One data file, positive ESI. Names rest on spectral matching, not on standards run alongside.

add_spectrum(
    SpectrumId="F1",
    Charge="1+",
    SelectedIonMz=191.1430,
    peaks=[(105.0698,1942,"C8H9+ (C5H10O lost)"),(107.0855,2903,"C8H11+ (C5H8O lost)"),(109.1013,1694,"C8H13+ (C5H6O lost)"),(121.1011,2644,"C9H13+ (C4H6O lost)"),(131.0855,3721,"C10H11+ (C3H8O lost)"),(133.1011,10000,"C10H13+ (C3H6O lost)"),(145.1011,3860,"C11H13+ (C2H6O lost)"),(149.1325,2524,"C11H17+ (C2H2O lost)"),(173.1324,6499,"C13H17+ (H2O lost)"),(191.1429,9800,"precursor")]
)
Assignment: The ion is C13H19O+. RT = 3.6 min

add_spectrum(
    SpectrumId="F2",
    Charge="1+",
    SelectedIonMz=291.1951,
    peaks=[(99.0440,4836,"C5H7O2+"),(109.1012,3071,"C8H13+"),(119.0855,3032,"C9H11+"),(133.1011,2913,"C10H13+"),(135.0804,3979),(137.0960,3418,"C9H13O+"),(145.1011,2822,"C11H13+"),(147.1167,10000,"C11H15+"),(273.1843,3052,"C18H25O2+ (H2O lost)"),(291.1953,3481,"precursor")]
)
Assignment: Likely formula C18H26O3 ([M+H]+, ion C18H27O3+). RT = 3.6 min

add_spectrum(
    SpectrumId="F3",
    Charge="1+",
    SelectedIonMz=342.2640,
    peaks=[(81.0700,1730,"C6H9+"),(84.0809,823,"C5H10N+"),(95.0856,336,"C7H11+"),(123.1167,3250,"C9H15+"),(139.1111,172,"C9H15O+"),(140.1433,1460,"C9H18N+"),(181.0858,199,"C10H13O3+"),(203.1277,279,"C10H19O4+"),(342.2636,10000,"precursor")]
)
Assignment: The ion is C19H36NO4+. Likely class: Fatty Acyls. RT = 3.6 min

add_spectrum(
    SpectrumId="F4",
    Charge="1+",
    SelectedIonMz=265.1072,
    peaks=[(99.0441,3047,"C5H7O2+"),(121.1012,3203,"C9H13+"),(145.0647,5420,"C10H9O+"),(163.1118,2861,"C11H15O+"),(173.0596,10000,"C11H9O2+ (C3H8O3 lost)"),(190.0625,2612,"C11H10O3+•"),(205.0858,5117,"C12H13O3+ (C2H4O2 lost)"),(205.1222,2788),(217.0856,4790,"C13H13O3+ (CH4O2 lost)"),(247.1328,3665)]
)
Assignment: The ion is C14H17O5+. RT = 3.6 min

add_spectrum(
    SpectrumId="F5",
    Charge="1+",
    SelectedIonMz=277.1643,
    peaks=[(81.0700,4009,"C6H9+"),(93.0698,6938,"C7H9+"),(95.0855,5205,"C7H11+"),(107.0855,6079,"C8H11+"),(109.0648,5317,"C7H9O+"),(121.1011,10000,"C9H13+"),(149.0961,7393,"C10H13O+"),(159.1167,4167,"C12H15+"),(167.1064,5063,"C10H15O2+"),(259.1710,4285)]
)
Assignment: The ion is C13H25O6+. Another ion of the same compound would help confirm this. RT = 3.6 min

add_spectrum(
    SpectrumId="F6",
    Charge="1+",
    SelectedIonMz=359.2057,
    peaks=[(79.0544,1561,"C6H7+"),(83.0856,10000,"C6H11+"),(97.1012,2003,"C7H13+"),(111.0804,4282,"C7H11O+"),(125.0960,1818),(129.0909,1644,"C7H13O2+"),(143.0702,3843,"C7H11O3+"),(175.0965,3108,"C8H15O4+"),(231.1225,2109,"C11H19O5+"),(359.2071,3474,"precursor")]
)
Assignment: The ion is C18H31O7+. RT = 3.7 min

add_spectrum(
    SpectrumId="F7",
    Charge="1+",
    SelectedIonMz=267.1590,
    peaks=[(93.0699,3169,"C7H9+"),(99.0442,3445,"C5H7O2+"),(109.0648,3215,"C7H9O+"),(123.0804,2983),(125.0596,3042,"C7H9O2+"),(149.0960,3508,"C10H13O+"),(191.1067,2974,"C12H15O2+ (C3H8O2 lost)"),(209.1172,10000,"C12H17O3+ (C3H6O lost)"),(249.1485,4958,"C15H21O3+ (H2O lost)"),(267.1583,6299,"precursor")]
)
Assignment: The ion is C15H23O4+. RT = 3.7 min

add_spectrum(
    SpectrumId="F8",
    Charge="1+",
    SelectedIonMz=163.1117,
    peaks=[(79.0544,2345,"C6H7+ (C5H8O lost)"),(93.0698,3872,"C7H9+ (C4H6O lost)"),(105.0698,1711,"C8H9+ (C3H6O lost)"),(107.0490,1498,"C7H7O+ (C4H8 lost)"),(107.0855,3342,"C8H11+ (C3H4O lost)"),(117.0698,2458,"C9H9+ (C2H6O lost)"),(119.0855,1603,"C9H11+ (C2H4O lost)"),(135.1167,3108,"C10H15+ (CO lost)"),(145.1011,5898,"C11H13+ (H2O lost)"),(163.1116,10000,"precursor")]
)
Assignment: The ion is C11H15O+. RT = 3.7 min

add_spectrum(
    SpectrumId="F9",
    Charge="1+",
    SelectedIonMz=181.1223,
    peaks=[(79.0543,3464,"C6H7+"),(81.0700,2299,"C6H9+"),(93.0698,5693,"C7H9+ (C4H8O2 lost)"),(95.0854,6279,"C7H11+ (C4H6O2 lost)"),(107.0854,4404,"C8H11+ (C3H6O2 lost)"),(121.1011,3647,"C9H13+ (C2H4O2 lost)"),(135.1167,7715,"C10H15+ (CH2O2 lost)"),(145.1010,4353,"C11H13+ (2 H2O lost)"),(163.1116,10000,"C11H15O+ (H2O lost)"),(181.1220,4607,"precursor")]
)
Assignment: Formula C11H16O2, ion [M+H]+. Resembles Dihydroactinidiolide (CC1(C)CCCC2(C)OC(=O)C=C12) but not peak for peak; possibly an isomer. RT = 3.7 min

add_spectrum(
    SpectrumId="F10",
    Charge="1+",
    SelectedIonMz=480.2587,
    peaks=[(85.0286,679,"C4H5O2+"),(107.0491,10000,"C7H7O+"),(133.0647,611,"C9H9O+"),(147.0803,884,"C10H11O+"),(189.1272,2058,"C13H17O+"),(283.1690,2798,"C19H23O2+"),(480.2642,529,"precursor")]
)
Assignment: 2-[1,7-bis(4-hydroxyphenyl)heptan-3-yloxy]-6-(hydroxymethyl)oxane-3,4,5-triol, C25H34O8, [M+NH4]+, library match (level 2). SMILES OCC1OC(OC(CCCCc2ccc(O)cc2)CCc2ccc(O)cc2)C(O)C(O)C1O Isomers are not excluded. RT = 3.7 min

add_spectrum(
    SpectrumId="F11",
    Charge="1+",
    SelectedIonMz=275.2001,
    peaks=[(105.0698,840,"C8H9+"),(119.0854,1223,"C9H11+"),(131.0855,839,"C10H11+"),(145.1010,790,"C11H13+"),(147.1167,1390,"C11H15+"),(171.1167,1240,"C13H15+"),(177.1272,934,"C12H17O+ (C6H10O lost)"),(189.1272,10000,"C13H17O+ (C5H10O lost)"),(257.1898,1046,"C18H25O+ (H2O lost)"),(275.2007,3433,"precursor")]
)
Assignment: The ion is C18H27O2+. RT = 3.7 min

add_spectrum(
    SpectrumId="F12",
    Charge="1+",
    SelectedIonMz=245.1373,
    peaks=[(79.0544,1462,"C6H7+"),(83.0856,2595,"C6H11+"),(97.1012,9604,"C7H13+"),(107.0855,2910,"C8H11+"),(111.0917,1840),(125.0960,10000),(135.0801,1346),(171.1001,1813),(189.1119,5605,"C9H17O4+ (C3H4O lost)"),(245.1364,6431,"precursor")]
)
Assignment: Best formula C12H20O5 as [M+H]+; not identified further. RT = 3.7 min

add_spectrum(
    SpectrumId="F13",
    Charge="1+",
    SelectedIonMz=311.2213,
    peaks=[(107.0855,6821,"C8H11+"),(109.1012,4421,"C8H13+"),(123.0804,4170),(125.0961,10000),(127.1117,5283,"C8H15O+"),(175.1481,4009,"C13H19+"),(189.1272,3467),(193.1586,5063,"C13H21O+"),(211.1692,3533,"C13H23O2+"),(275.2006,3499,"C18H27O2+ (2 H2O lost)")]
)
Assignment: The ion is C18H31O4+. RT = 3.8 min

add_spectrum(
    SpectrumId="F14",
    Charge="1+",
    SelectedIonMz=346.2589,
    peaks=[(107.0855,4543,"C8H11+"),(127.1116,5654,"C8H15O+"),(155.1065,3833,"C9H15O2+"),(175.1481,4719,"C13H19+"),(189.1274,3333,"C13H17O+"),(193.1586,8989),(211.1691,10000,"C13H23O2+"),(275.2005,4832,"C18H27O2+ (H9NO3 lost)"),(293.2108,5293,"C18H29O3+ (2 H2O + NH3 lost)"),(311.2213,8818,"C18H31O4+ (H2O + NH3 lost)")]
)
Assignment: Likely formula C18H32O5 ([M+NH4]+, ion C18H36NO5+). RT = 3.8 min

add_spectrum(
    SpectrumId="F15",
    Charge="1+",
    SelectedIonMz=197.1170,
    peaks=[(79.0544,555,"C6H7+"),(95.0855,2076,"C7H11+"),(105.0699,2688,"C8H9+ (C3H8O3 lost)"),(123.0804,10000),(133.0647,656,"C9H9O+ (C2H8O2 lost)"),(151.0753,5542,"C9H11O2+ (C2H6O lost)")]
)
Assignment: The ion is C11H17O3+. RT = 3.8 min

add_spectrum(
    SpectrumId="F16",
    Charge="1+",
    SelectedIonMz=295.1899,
    peaks=[(95.0855,1624,"C7H11+"),(97.0648,969,"C6H9O+"),(121.1011,1643,"C9H13+"),(125.0596,4033,"C7H9O2+"),(127.1116,2710,"C8H15O+"),(163.1116,2268,"C11H15O+"),(181.1221,1558,"C11H17O2+"),(191.1065,2205,"C12H15O2+"),(209.1171,10000,"C12H17O3+ (C5H10O lost)"),(277.1798,941,"C17H25O3+ (H2O lost)")]
)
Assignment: The ion is C17H27O4+. RT = 3.8 min

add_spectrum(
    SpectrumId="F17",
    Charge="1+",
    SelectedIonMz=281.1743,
    peaks=[(109.0648,2676,"C7H9O+"),(127.1116,10000,"C8H15O+"),(135.0803,2800),(155.1065,4243,"C9H15O2+"),(159.0806,3765),(177.0910,5186,"C11H13O2+"),(195.1018,2676,"C11H15O3+ (C5H10O lost)"),(245.1534,3997,"C16H21O2+ (2 H2O lost)"),(263.1641,4429,"C16H23O3+ (H2O lost)"),(281.1738,4746,"precursor")]
)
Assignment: The ion is C16H25O4+. RT = 3.8 min

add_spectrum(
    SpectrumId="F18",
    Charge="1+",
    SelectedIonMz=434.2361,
    peaks=[(83.0857,3474,"C6H11+"),(95.0855,2317,"C7H11+"),(123.0804,6455),(157.0858,2389,"C8H13O3+"),(175.0964,3933,"C8H15O4+"),(187.0964,2491,"C9H15O4+"),(213.1120,10000,"C11H17O4+"),(231.1227,5723,"C11H19O5+"),(243.1225,4282,"C12H19O5+"),(399.2013,9194,"C20H31O8+ (H2O + NH3 lost)")]
)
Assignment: Likely formula C20H32O9 ([M+NH4]+, ion C20H36NO9+). RT = 3.8 min

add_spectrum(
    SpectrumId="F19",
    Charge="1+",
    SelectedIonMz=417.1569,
    peaks=[(81.0699,1157,"C6H9+"),(83.0856,1609,"C6H11+"),(103.0542,1181,"C8H7+"),(123.0804,1295),(131.0491,2288,"C9H7O+"),(163.0752,2393,"C10H11O2+"),(167.0702,8872,"C9H11O3+"),(173.0594,2283,"C11H9O2+"),(181.0494,9351,"C9H9O4+"),(191.0701,10000,"C11H11O3+")]
)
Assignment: The ion is C22H25O8+. Likely class: Furanoid lignans. RT = 3.8 min

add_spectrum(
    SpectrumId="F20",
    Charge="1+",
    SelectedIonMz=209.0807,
    peaks=[(93.0698,3259,"C7H9+"),(106.0413,5161,"C7H6O+•"),(121.0647,7632,"C8H9O+ (C3H4O3 lost)"),(121.1010,2822,"C9H13+ (C2O4 lost)"),(123.0803,2849),(125.0596,6304,"C7H9O2+ (C4H4O2 lost)"),(149.0597,10000,"C9H9O2+ (C2H4O2 lost)"),(149.0961,2588),(177.0545,4312,"C10H9O3+ (CH4O lost)"),(209.0811,3245,"precursor")]
)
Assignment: The ion is C11H13O4+. RT = 3.8 min

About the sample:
Species named by the depositors: Homo sapiens
Mass spectrometer: Q Exactive
Material: surface swab
Extract: ethanol
Setting: house
Dataset: Homechem LCMS data
